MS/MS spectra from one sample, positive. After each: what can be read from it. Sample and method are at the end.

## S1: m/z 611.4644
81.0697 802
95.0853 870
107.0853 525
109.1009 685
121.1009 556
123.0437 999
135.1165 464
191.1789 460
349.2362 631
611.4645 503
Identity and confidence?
Ion formula probably C39H63O5+. Another ion of the same compound would help confirm this. It comes off at 9.9 min.

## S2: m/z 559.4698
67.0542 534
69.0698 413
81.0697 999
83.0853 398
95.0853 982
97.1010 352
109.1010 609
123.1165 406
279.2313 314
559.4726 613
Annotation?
Ion formula probably C36H63O4+. It comes off at 9.6 min.

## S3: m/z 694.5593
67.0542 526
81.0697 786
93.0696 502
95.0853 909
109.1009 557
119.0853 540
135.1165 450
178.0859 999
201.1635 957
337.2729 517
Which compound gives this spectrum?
Fragments: 201.1635 C15H21+, 178.0859 C10H12NO2+, 119.0853 C9H11+, 109.1009 C8H13+, 95.0853 C7H11+, 81.0697 C6H9+. Formula C41H75NO7 ([M+H]+), rings plus double bonds: 5. No structure assigned. It comes off at 9.5 min.

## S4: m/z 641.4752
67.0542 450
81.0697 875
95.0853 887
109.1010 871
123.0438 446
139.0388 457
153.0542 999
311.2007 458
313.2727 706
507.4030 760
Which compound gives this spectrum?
Main product ions: 153.0542 C8H9O3+, 95.0853 C7H11+, 81.0697 C6H9+. Ion formula probably C40H65O6+. It comes off at 9.8 min.
Ranked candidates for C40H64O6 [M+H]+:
CCCCCC=CCC=CCCCCCCCC(=O)OCC(C)CCCC(C)C1=CCC2(C)OC3=C(CC12)C(=O)C(OC)CC3O (in silico), p=0.11
something else, p=0.89

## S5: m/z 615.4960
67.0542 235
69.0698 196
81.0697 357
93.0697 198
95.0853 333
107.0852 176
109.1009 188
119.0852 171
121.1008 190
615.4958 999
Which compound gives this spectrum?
Peaks explained: 95.0853 C7H11+, 81.0697 C6H9+, 67.0542 C5H7+. The ion is C39H67O5+. Class: Glycerolipids. It comes off at 9.9 min.

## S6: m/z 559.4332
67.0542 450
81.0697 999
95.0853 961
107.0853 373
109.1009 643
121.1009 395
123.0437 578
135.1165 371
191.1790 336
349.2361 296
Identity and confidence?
Peaks explained: 109.1009 C8H13+, 95.0853 C7H11+, 81.0697 C6H9+. The ion is C35H59O5+. It comes off at 9.7 min.

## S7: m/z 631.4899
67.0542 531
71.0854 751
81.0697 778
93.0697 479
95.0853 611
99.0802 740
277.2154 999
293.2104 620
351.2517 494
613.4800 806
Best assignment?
The ion is C39H67O6+. Class: Glycerolipids. It comes off at 10.0 min.

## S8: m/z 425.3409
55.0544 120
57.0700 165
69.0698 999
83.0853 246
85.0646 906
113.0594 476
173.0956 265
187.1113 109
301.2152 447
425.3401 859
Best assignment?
Main product ions: 301.2152 C20H29O2+, 113.0594 C6H9O2+, 85.0646 C5H9O+, 69.0698 C5H9+. Likely formula C29H44O2 ([M+H]+, ion C29H45O2+). It comes off at 9.9 min.

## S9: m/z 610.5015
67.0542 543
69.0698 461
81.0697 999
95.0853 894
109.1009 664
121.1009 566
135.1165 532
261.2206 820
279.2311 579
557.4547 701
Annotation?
Fragment formulas: 557.4547 C36H61O4+, 261.2206 C18H29O+, 95.0853 C7H11+, 81.0697 C6H9+. Likely formula C36H64O6 ([M+NH4]+, ion C36H68NO6+). It comes off at 9.4 min.

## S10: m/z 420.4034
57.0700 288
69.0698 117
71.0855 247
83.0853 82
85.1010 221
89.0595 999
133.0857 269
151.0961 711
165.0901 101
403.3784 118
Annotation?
Main product ions: 151.0961 C6H15O4+, 71.0855 C5H11+, 57.0700 C4H9+. Likely formula C24H50O4 ([M+NH4]+, ion C24H54NO4+). Class: Organooxygen compounds. It comes off at 9.5 min.
Ranked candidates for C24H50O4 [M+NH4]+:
2-[2-(2-octadecoxyethoxy)ethoxy]ethanol, CCCCCCCCCCCCCCCCCCOCCOCCOCCO, p=0.46
CC(C)CCCCCCCCCCCCCCCOCCOCCOCCO (in silico), p=0.06
something else, p=0.48

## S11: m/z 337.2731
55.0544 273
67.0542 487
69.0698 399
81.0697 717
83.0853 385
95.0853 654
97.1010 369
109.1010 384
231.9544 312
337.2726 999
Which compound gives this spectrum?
Fragment formulas: 95.0853 C7H11+, 81.0697 C6H9+, 69.0698 C5H9+, 67.0542 C5H7+. The ion is C21H37O3+. It comes off at 9.6 min.

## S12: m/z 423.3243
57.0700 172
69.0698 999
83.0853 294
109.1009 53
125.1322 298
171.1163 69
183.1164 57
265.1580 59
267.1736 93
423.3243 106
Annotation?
Peaks explained: 125.1322 C9H17+, 83.0853 C6H11+, 69.0698 C5H9+. The ion is C29H43O2+. It comes off at 9.4 min.
Ranked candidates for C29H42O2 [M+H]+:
COC1CC2(C)C(CCC2C(C)C=CC(C)C(C)C)c2cc3c(c(C)c21)CC(=O)CC3 (in silico), p=0.06
COC1CC(C(C)C=CC(C)C(C)C)C2(C)CCC3C(=C12)C=CC1=CC(=O)CCC13C, p=0.05
something else, p=0.89

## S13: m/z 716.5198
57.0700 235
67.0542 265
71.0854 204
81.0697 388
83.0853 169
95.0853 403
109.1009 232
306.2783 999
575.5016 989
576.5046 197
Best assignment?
Fragment formulas: 575.5016 C37H67O4+, 306.2783 C20H36NO+, 95.0853 C7H11+, 81.0697 C6H9+, 67.0542 C5H7+, 57.0700 C4H9+. Lipid: PE 34:2 (C39H74NO8P, [M+H]+). It comes off at 9.7 min.

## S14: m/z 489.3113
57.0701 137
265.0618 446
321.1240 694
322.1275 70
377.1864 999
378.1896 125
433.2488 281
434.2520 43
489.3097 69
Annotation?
Fragment formulas: 377.1864 C21H30O4P+, 321.1240 C17H22O4P+. Likely formula C29H45O4P ([M+H]+, ion C29H46O4P+). Class: Organic phosphoric acids and derivatives. It comes off at 9.4 min.
Ranked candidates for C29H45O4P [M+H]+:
bis(2,4-ditert-butylphenyl) methyl phosphate, COP(=O)(Oc1ccc(C(C)(C)C)cc1C(C)(C)C)Oc1ccc(C(C)(C)C)cc1C(C)(C)C, p=0.30
Cc1cc(C(C)(C)C)c(OP(=O)(O)Oc2ccc(C(C)(C)C)cc2C(C)(C)C)c(C(C)(C)C)c1 (in silico), p=0.08
something else, p=0.62

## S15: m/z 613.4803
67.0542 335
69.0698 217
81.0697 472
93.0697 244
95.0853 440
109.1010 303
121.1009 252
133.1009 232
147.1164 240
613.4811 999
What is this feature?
Fragments: 109.1010 C8H13+, 95.0853 C7H11+, 81.0697 C6H9+, 67.0542 C5H7+. Likely formula C39H64O5 ([M+H]+, ion C39H65O5+). Class: Glycerolipids. It comes off at 9.7 min.

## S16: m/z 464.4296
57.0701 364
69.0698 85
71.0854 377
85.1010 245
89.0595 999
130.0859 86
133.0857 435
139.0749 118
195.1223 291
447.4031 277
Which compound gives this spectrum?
Assigned ions: 195.1223 C8H19O5+, 71.0854 C5H11+, 57.0701 C4H9+. Likely formula C26H54O5 ([M+NH4]+, ion C26H58NO5+). It comes off at 9.5 min.
Ranked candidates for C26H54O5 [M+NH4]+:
2-[2-[2-(2-octadecoxyethoxy)ethoxy]ethoxy]ethanol, CCCCCCCCCCCCCCCCCCOCCOCCOCCOCCO, p=0.46
something else, p=0.54

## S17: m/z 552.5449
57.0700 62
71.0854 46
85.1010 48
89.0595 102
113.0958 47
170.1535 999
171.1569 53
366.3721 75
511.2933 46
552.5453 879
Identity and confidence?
Main product ions: 366.3721 C24H48NO+, 170.1535 C10H20NO+. Likely formula C34H69N3O2 ([M+H]+, ion C34H70N3O2+). Class: Fatty Acyls. It comes off at 9.4 min.
Ranked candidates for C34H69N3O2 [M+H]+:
CCCCCCCCCCCCCCCCCCCC(=O)NCCCCNCCCNC(=O)CCCCCC (in silico), p=0.12
something else, p=0.88

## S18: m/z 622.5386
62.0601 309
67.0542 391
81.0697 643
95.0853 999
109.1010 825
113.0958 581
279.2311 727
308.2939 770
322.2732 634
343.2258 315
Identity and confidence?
Assigned ions: 308.2939 C20H38NO+, 279.2311 C18H31O2+, 109.1010 C8H13+, 95.0853 C7H11+. The ion is C38H72NO5+. It comes off at 9.7 min.

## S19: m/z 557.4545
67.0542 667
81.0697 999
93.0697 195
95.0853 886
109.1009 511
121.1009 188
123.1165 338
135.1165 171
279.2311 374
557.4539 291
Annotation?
The ion is C36H61O4+. Class: Fatty Acyls. It comes off at 9.7 min.

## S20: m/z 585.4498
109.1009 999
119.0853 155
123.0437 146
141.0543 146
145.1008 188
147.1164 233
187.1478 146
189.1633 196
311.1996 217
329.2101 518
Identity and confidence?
Fragments: 329.2101 C21H29O3+, 147.1164 C11H15+, 109.1009 C8H13+. Ion formula probably C37H61O5+. It comes off at 9.9 min.

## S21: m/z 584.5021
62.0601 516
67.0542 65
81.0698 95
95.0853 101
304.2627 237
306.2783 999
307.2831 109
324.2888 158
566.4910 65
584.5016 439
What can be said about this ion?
Assigned ions: 324.2888 C20H38NO2+, 306.2783 C20H36NO+, 304.2627 C20H34NO+, 62.0601 C2H8NO+. Likely formula C38H65NO3 ([M+H]+, ion C38H66NO3+). It comes off at 9.7 min.
Ranked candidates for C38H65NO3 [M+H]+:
CCC=CCC=CCC=CCCCCCCCC(=O)OCCNC(=O)CCCCCCCC=CCC=CCCCCC (in silico), p=0.10
CCC=CCC=CCC=CCCCCCCCC(=O)N(CCO)C(=O)CCCCCCCC=CCC=CCCCCC (in silico), p=0.05
something else, p=0.85

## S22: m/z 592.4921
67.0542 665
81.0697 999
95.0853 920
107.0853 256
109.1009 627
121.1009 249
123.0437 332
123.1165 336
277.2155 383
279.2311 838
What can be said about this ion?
Assigned ions: 95.0853 C7H11+, 81.0697 C6H9+. Likely formula C36H62O5 ([M+NH4]+, ion C36H66NO5+). It comes off at 9.8 min.

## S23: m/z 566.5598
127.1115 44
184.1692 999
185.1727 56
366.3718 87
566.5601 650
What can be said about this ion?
Fragments: 366.3718 C24H48NO+, 184.1692 C11H22NO+, 127.1115 C8H15O+. Likely formula C35H71N3O2 ([M+H]+, ion C35H72N3O2+). Class: Fatty Acyls. It comes off at 9.9 min.
Ranked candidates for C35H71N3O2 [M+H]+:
CCCCCCCCCCCCCCCCCCCC(=O)NCCCCNCCCNC(=O)CCCCCCC (in silico), p=0.14
something else, p=0.86

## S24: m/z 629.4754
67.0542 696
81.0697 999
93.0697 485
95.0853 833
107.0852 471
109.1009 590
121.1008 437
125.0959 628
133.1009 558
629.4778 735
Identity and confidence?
Fragments: 95.0853 C7H11+, 81.0697 C6H9+. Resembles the [M+H]+ spectrum of DG 36:6 (m/z 613.4827); the precursor differs by +O. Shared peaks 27, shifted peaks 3. That gives C39H64O6 ([M+H]+). Treat the relationship as a lead only. It comes off at 9.8 min.

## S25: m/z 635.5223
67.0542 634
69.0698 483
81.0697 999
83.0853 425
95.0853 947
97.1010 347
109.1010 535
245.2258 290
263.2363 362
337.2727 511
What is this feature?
The ion is C39H71O6+. Another ion of the same compound would help confirm this. It comes off at 9.8 min.

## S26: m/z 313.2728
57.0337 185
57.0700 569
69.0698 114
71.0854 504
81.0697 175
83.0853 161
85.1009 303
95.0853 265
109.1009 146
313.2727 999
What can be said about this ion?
Fragments: 95.0853 C7H11+, 85.1009 C6H13+, 71.0854 C5H11+, 57.0700 C4H9+. The ion is C19H37O3+. Class: Glycerolipids. It comes off at 9.7 min.

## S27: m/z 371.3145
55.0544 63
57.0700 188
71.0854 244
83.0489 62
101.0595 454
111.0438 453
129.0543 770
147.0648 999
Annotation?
Fragment formulas: 147.0648 C6H11O4+, 129.0543 C6H9O3+, 111.0438 C6H7O2+, 101.0595 C5H9O2+, 71.0854 C5H11+, 57.0700 C4H9+. [M+H]+, C22H42O4, C(C)CCC(CC)COC(=O)CCCCC(=O)OCC(CC)CCCC, Di(2-ethylhexyl) adipate [level 2]. Class: Lipids and lipid-like molecules / Fatty Acyls. It comes off at 9.4 min.

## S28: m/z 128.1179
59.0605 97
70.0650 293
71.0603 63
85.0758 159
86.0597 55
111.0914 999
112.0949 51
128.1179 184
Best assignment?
Fragment formulas: 111.0914 C6H11N2+, 85.0758 C4H9N2+, 70.0650 C4H8N+, 59.0605 C2H7N2+. The ion is C6H14N3+. It comes off at 10.0 min.
Ranked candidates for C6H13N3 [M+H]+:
2-(2-methyl-4,5-dihydroimidazol-1-yl)ethanamine, CC1=NCCN1CCN, p=0.10
something else, p=0.90

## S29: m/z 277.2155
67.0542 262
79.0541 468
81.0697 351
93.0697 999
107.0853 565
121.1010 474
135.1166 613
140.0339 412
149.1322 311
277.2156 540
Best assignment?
The ion is C18H29O2+. It comes off at 9.7 min.

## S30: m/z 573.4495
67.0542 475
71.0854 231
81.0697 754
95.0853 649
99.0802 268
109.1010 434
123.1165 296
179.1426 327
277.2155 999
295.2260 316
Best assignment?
Fragments: 277.2155 C18H29O2+, 179.1426 C12H19O+, 109.1010 C8H13+, 95.0853 C7H11+, 81.0697 C6H9+, 67.0542 C5H7+. Ion formula probably C36H61O5+. It comes off at 9.5 min.

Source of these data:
Organism: Alternaria
MS platform: Q Exactive
Method: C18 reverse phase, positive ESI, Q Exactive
Material: fungal culture extract
Extract: ethyl acetate
Time: 3 weeks
Dataset: Chemical and Genetic Fungal Diversity
Repository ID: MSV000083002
